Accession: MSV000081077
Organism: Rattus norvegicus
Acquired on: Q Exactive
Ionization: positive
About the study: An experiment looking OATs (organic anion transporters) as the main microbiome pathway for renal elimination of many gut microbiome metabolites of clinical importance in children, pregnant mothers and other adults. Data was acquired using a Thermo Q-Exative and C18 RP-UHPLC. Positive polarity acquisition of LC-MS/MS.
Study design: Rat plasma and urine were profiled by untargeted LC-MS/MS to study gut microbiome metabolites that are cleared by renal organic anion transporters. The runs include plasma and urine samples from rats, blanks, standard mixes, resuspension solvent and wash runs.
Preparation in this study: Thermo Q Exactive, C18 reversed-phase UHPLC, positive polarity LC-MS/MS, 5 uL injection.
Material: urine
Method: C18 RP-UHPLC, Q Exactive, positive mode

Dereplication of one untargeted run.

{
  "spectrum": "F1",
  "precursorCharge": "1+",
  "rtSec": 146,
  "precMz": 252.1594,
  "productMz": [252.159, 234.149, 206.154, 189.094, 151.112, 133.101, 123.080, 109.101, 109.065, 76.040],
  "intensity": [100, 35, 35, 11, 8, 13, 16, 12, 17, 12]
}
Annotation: Fragment formulas: 234.149 C14H20NO2+, 206.154 C13H20NO+, 109.065 C7H9O+. The ion is C14H22NO3+.

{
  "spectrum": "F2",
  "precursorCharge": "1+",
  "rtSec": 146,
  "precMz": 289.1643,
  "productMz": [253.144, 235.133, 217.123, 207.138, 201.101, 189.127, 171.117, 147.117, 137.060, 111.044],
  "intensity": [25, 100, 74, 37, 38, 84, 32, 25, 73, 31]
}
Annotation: Main product ions: 235.133 C14H19O3+, 217.123 C14H17O2+, 207.138 C13H19O2+, 189.127 C13H17O+, 171.117 C13H15+, 137.060 C8H9O2+. Likely formula C14H24O6 ([M+H]+, ion C14H25O6+).

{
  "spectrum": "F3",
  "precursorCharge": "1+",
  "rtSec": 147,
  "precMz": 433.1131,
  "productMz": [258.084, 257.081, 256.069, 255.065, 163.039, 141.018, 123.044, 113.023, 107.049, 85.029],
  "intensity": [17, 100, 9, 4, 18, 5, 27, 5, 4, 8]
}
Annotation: Assigned ions: 257.081 C15H13O4+, 163.039 C9H7O3+, 141.018 C6H5O4+, 123.044 C7H7O2+, 113.023 C5H5O3+, 85.029 C4H5O2+. The ion is C21H21O10+.

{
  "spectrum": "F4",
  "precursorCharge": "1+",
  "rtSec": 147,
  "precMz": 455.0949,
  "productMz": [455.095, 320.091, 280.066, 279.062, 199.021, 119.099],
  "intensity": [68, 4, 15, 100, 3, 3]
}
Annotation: Likely formula C21H20O10 ([M+Na]+, ion C21H20NaO10+).
Possible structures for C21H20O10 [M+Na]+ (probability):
23% O=C1CC(c2ccccc2)Oc2cc(OC3OC(C(=O)O)C(O)C(O)C3O)cc(O)c21
6% Dihydrodaidzein 7-O-glucuronide, O=C1c2ccc(OC3OC(C(=O)O)C(O)C(O)C3O)cc2OCC1c1ccc(O)cc1
71% none of these

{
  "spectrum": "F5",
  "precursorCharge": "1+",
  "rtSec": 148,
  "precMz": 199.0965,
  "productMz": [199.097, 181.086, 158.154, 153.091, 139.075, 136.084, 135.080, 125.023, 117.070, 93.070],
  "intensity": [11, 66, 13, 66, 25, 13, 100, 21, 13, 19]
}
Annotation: Fragment formulas: 181.086 C10H13O3+, 153.091 C9H13O2+, 139.075 C8H11O2+, 135.080 C9H11O+, 125.023 C6H5O3+, 93.070 C7H9+. Likely formula C10H14O4 ([M+H]+, ion C10H15O4+).

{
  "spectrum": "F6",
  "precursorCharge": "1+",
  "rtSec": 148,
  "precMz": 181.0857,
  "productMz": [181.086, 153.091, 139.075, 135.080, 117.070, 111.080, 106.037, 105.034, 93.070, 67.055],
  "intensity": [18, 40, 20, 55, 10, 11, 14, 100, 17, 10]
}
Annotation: The ion is C10H13O3+. Co-elutes with F5, which gives this ion as a fragment: possibly formed in the source.

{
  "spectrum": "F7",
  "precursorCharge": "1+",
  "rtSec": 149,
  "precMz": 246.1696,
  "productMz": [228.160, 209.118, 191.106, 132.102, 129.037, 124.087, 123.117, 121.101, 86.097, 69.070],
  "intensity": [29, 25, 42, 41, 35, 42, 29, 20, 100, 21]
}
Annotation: Fragment formulas: 132.102 C6H14NO2+, 86.097 C5H12N+. The ion is C12H24NO4+.

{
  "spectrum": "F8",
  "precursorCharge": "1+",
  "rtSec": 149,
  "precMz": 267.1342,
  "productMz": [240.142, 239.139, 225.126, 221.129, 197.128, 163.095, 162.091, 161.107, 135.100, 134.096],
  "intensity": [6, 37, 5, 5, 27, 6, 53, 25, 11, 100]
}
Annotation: Peaks explained: 162.091 C10H12NO+, 134.096 C9H12N+. Likely formula C13H18N2O4 ([M+H]+, ion C13H19N2O4+).
Possible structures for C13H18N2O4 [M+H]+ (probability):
19% CC(=O)NC(CCCCn1cccc1C=O)C(=O)O (in silico)
81% none of these

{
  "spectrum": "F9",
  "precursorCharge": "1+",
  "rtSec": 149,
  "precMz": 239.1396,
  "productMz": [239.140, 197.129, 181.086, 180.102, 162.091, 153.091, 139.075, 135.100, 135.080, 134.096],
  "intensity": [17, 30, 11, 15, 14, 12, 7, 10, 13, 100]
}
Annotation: Fragment formulas: 197.129 C10H17N2O2+, 134.096 C9H12N+. Ion formula probably C12H19N2O3+. Co-elutes with F8, which gives this ion as a fragment: possibly formed in the source.

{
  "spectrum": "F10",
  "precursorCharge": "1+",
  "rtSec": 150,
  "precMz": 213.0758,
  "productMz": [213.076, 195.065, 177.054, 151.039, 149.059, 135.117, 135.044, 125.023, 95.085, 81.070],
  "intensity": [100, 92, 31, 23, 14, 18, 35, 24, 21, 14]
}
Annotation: Peaks explained: 195.065 C10H11O4+, 177.054 C10H9O3+, 151.039 C8H7O3+, 135.044 C8H7O2+, 125.023 C6H5O3+, 95.085 C7H11+. Likely formula C10H12O5 ([M+H]+, ion C10H13O5+).

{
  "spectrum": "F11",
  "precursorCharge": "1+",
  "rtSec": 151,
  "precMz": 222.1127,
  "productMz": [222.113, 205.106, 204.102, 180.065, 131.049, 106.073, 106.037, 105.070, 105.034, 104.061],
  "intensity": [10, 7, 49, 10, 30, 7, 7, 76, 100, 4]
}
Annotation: Assigned ions: 204.102 C12H14NO2+, 105.070 C8H9+, 105.034 C7H5O+. Likely formula C12H15NO3 ([M+H]+, ion C12H16NO3+).

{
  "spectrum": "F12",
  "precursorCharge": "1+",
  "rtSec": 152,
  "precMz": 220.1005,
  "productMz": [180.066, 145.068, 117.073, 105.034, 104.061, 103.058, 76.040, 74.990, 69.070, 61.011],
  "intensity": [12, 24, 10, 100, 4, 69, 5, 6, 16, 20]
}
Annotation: Fragment formulas: 145.068 C7H13OS+, 117.073 C6H13S+, 105.034 C7H5O+, 103.058 C5H11S+, 69.070 C5H9+, 61.011 C2H5S+. The ion is C9H18NO3S+.

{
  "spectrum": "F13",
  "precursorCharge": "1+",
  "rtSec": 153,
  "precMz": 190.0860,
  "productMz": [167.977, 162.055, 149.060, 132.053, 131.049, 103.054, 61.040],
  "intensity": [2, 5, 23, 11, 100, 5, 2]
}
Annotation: Fragment formulas: 149.060 C9H9O2+, 131.049 C9H7O+. The ion is C11H12NO2+.

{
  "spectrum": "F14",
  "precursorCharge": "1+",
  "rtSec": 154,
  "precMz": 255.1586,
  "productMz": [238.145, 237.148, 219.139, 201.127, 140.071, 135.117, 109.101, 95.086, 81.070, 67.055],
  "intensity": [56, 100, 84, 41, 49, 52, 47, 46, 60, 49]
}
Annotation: Assigned ions: 237.148 C14H21O3+, 219.139 C14H19O2+, 135.117 C10H15+, 81.070 C6H9+. The ion is C14H23O4+.

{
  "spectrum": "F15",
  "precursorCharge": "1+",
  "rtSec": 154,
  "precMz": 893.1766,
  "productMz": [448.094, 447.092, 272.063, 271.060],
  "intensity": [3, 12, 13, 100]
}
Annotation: Main product ions: 447.092 C21H19O11+, 271.060 C15H11O5+. The ion is C42H37O22+.
Possible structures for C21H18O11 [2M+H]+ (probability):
30% apigenin-7-O-glucuronide, O=C(O)C1OC(Oc2cc(O)c3c(=O)cc(-c4ccc(O)cc4)oc3c2)C(O)C(O)C1O
13% baicalin, O=C(O)C1OC(Oc2cc3oc(-c4ccccc4)cc(=O)c3c(O)c2O)C(O)C(O)C1O
6% O=C(O)C1OC(Oc2cc(O)c3c(=O)c(-c4ccc(O)cc4)coc3c2)C(O)C(O)C1O
51% none of these

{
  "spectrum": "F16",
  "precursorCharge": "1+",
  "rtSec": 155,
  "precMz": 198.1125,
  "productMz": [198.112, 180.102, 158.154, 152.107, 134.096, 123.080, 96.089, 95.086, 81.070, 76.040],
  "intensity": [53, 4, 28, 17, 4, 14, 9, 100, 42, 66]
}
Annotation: Assigned ions: 95.086 C7H11+, 76.040 C2H6NO2+. Likely formula C10H15NO3 ([M+H]+, ion C10H16NO3+). Likely class: Carboxylic acids and derivatives.

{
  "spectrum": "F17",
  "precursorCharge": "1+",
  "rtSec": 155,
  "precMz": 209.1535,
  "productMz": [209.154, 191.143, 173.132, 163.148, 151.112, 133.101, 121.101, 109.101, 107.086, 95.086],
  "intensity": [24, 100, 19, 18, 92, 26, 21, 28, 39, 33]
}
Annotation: Peaks explained: 191.143 C13H19O+, 151.112 C10H15O+, 133.101 C10H13+, 109.101 C8H13+, 107.086 C8H11+, 95.086 C7H11+. The ion is C13H21O2+.

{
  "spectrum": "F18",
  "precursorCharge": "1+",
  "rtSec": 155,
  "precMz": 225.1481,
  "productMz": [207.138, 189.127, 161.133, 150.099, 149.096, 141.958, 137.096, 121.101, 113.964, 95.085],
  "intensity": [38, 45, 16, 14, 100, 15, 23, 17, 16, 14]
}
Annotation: The ion is C13H21O3+.

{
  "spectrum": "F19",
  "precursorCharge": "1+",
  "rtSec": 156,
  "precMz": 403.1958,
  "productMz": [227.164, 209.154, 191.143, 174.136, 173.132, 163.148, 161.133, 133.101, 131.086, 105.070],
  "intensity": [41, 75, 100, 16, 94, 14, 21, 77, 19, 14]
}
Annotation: Assigned ions: 191.143 C13H19O+, 173.132 C13H17+, 133.101 C10H13+. Likely formula C19H30O9 ([M+H]+, ion C19H31O9+).

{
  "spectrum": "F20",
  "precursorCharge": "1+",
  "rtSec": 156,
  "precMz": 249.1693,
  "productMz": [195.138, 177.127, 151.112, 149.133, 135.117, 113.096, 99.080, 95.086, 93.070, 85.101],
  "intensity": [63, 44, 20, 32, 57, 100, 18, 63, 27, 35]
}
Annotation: Fragment formulas: 195.138 C12H19O2+, 113.096 C7H13O+, 95.086 C7H11+. Likely formula C12H24O5 ([M+H]+, ion C12H25O5+).

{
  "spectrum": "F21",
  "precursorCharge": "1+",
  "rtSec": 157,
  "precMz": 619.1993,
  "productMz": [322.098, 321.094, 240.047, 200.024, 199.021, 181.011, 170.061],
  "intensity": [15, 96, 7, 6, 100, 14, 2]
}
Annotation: Assigned ions: 321.094 C14H18NaO7+, 199.021 C6H8NaO6+. The ion is C28H36NaO14+.

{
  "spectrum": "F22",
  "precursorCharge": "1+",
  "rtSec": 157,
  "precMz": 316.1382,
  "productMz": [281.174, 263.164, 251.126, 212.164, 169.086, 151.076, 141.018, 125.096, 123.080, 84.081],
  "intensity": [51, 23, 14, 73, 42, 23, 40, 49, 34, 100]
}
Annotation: Main product ions: 169.086 C9H13O3+, 141.018 C6H5O4+, 125.096 C8H13O+. The ion is C14H22NO7+. Likely class: Organooxygen compounds.

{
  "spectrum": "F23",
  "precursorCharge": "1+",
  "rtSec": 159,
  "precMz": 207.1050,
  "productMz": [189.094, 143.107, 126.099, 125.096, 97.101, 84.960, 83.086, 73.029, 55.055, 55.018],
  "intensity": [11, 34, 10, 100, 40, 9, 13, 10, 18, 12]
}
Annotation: Assigned ions: 143.107 C8H15O2+, 125.096 C8H13O+, 97.101 C7H13+. The ion is C9H19O3S+.

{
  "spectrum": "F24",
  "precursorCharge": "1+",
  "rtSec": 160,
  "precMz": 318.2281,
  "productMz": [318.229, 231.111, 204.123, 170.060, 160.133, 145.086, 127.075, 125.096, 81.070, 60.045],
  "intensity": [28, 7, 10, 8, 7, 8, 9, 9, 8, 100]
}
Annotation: Main product ions: 204.123 C9H18NO4+, 127.075 C7H11O2+, 125.096 C8H13O+, 60.045 C2H6NO+. Best formula C16H31NO5 as [M+H]+; not identified further.

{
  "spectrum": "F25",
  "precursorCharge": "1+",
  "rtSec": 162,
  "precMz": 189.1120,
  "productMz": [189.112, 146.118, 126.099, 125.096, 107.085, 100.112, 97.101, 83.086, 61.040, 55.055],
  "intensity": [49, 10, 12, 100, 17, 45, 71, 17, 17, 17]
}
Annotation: Fragment formulas: 125.096 C8H13O+, 97.101 C7H13+, 83.086 C6H11+. Likely formula C9H16O4 ([M+H]+, ion C9H17O4+). Likely class: Fatty Acyls.
Possible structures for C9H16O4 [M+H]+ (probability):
49% Azelaic acid, O=C(O)CCCCCCCC(=O)O
3% 3-ethylheptanedioic acid, CCC(CCCC(=O)O)CC(=O)O
3% 3,4-dimethylheptanedioic acid, CC(CCC(=O)O)C(C)CC(=O)O
45% none of these

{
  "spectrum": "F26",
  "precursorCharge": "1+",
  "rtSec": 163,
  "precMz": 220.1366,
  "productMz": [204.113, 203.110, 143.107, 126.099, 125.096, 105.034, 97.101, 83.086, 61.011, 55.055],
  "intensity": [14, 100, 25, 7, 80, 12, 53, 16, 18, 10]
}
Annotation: Peaks explained: 203.110 C10H19O2S+, 143.107 C8H15O2+, 125.096 C8H13O+, 97.101 C7H13+. The ion is C10H22NO2S+. Likely class: Lactones.

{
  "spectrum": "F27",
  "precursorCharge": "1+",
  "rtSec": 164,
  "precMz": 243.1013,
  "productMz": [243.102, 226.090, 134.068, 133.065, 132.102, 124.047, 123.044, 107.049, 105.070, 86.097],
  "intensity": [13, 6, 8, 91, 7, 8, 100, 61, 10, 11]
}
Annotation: Fragment formulas: 133.065 C9H9O+, 123.044 C7H7O2+. C15H14O3, seen as [M+H]+. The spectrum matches Equol, Oc1ccc(C2COc3cc(O)ccc3C2)cc1 (MSI level 2). Regioisomers cannot be ruled out by MS2.

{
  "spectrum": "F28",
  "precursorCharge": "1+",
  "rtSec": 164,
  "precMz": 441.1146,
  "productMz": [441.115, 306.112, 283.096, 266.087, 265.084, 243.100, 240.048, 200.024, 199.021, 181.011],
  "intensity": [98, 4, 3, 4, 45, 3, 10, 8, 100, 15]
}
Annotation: Peaks explained: 265.084 C15H14NaO3+, 199.021 C6H8NaO6+, 181.011 C6H6NaO5+. Likely formula C21H22O9 ([M+Na]+, ion C21H22NaO9+).
Possible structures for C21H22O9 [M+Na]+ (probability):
12% Equol 4'-O-glucuronide, O=C(O)C1OC(Oc2ccc(C3COc4cc(O)ccc4C3)cc2)C(O)C(O)C1O
10% Equol 7-O-glucuronide, O=C(O)C1OC(Oc2ccc3c(c2)OCC(c2ccc(O)cc2)C3)C(O)C(O)C1O
78% none of these

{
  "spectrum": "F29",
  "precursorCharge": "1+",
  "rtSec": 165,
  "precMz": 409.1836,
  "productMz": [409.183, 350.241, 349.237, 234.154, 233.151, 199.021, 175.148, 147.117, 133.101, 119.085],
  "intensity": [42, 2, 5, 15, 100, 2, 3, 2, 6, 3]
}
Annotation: Fragment formulas: 233.151 C13H22NaO2+, 133.101 C10H13+. Likely formula C19H30O8 ([M+Na]+, ion C19H30NaO8+).

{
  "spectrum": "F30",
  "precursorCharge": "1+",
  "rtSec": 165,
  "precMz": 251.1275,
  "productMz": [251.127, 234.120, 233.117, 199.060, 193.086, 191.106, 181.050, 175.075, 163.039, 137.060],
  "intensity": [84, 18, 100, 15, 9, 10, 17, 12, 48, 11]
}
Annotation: Peaks explained: 233.117 C14H17O3+, 181.050 C9H9O4+, 175.075 C11H11O2+, 163.039 C9H7O3+. The ion is C14H19O4+.

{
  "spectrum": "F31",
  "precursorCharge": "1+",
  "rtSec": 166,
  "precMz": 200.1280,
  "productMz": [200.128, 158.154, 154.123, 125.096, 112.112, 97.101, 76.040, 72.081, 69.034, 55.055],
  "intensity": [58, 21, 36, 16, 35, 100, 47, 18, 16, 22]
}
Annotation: Main product ions: 97.101 C7H13+, 76.040 C2H6NO2+. The ion is C10H18NO3+.

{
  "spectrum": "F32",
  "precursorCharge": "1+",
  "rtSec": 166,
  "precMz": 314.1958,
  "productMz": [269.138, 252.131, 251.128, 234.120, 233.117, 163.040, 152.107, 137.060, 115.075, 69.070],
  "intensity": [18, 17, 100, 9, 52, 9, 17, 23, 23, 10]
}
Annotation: Assigned ions: 251.128 C14H19O4+, 233.117 C14H17O3+, 137.060 C8H9O2+. Likely formula C16H24O5 ([M+NH4]+, ion C16H28NO5+).

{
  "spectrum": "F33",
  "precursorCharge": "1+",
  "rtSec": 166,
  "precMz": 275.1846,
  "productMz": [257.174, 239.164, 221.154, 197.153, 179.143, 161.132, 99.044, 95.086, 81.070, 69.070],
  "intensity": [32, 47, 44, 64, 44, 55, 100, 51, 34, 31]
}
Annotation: Assigned ions: 197.153 C12H21O2+, 161.132 C12H17+, 99.044 C5H7O2+, 95.086 C7H11+. Likely formula C14H26O5 ([M+H]+, ion C14H27O5+).

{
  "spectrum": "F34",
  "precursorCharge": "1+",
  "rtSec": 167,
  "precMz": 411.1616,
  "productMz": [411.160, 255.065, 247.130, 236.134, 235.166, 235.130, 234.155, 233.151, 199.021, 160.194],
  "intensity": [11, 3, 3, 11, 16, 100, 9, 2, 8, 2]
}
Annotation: Main product ions: 235.166 C13H24NaO2+, 235.130 C12H20NaO3+, 199.021 C6H8NaO6+. Likely formula C18H28O9 ([M+Na]+, ion C18H28NaO9+).

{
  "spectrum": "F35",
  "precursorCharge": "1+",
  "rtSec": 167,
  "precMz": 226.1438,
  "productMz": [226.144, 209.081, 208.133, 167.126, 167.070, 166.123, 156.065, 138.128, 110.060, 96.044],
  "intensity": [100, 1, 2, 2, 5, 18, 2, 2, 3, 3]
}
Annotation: Assigned ions: 167.070 C9H11O3+, 166.123 C10H16NO+, 110.060 C6H8NO+. The ion is C12H20NO3+.

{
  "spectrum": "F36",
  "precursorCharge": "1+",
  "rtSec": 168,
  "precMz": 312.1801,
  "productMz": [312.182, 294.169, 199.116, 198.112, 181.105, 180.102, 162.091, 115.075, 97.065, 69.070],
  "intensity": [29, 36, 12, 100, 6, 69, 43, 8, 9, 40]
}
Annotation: Peaks explained: 198.112 C10H16NO3+, 180.102 C10H14NO2+, 162.091 C10H12NO+. C16H26NO5+ fits the precursor and fragments; [M+H]+ of C16H25NO5. Structure not assigned.

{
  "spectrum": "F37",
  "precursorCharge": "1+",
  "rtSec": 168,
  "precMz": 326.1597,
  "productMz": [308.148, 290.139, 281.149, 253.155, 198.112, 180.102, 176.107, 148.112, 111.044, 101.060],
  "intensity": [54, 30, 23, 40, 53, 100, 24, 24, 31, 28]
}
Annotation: Main product ions: 308.148 C16H22NO5+, 290.139 C16H20NO4+, 198.112 C10H16NO3+, 180.102 C10H14NO2+, 111.044 C6H7O2+, 101.060 C5H9O2+. Likely formula C16H23NO6 ([M+H]+, ion C16H24NO6+).

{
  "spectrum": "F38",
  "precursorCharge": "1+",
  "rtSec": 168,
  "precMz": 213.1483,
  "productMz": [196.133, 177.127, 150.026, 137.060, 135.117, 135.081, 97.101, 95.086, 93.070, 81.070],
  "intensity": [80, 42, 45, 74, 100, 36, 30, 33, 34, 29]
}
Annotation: The ion is C12H21O3+.
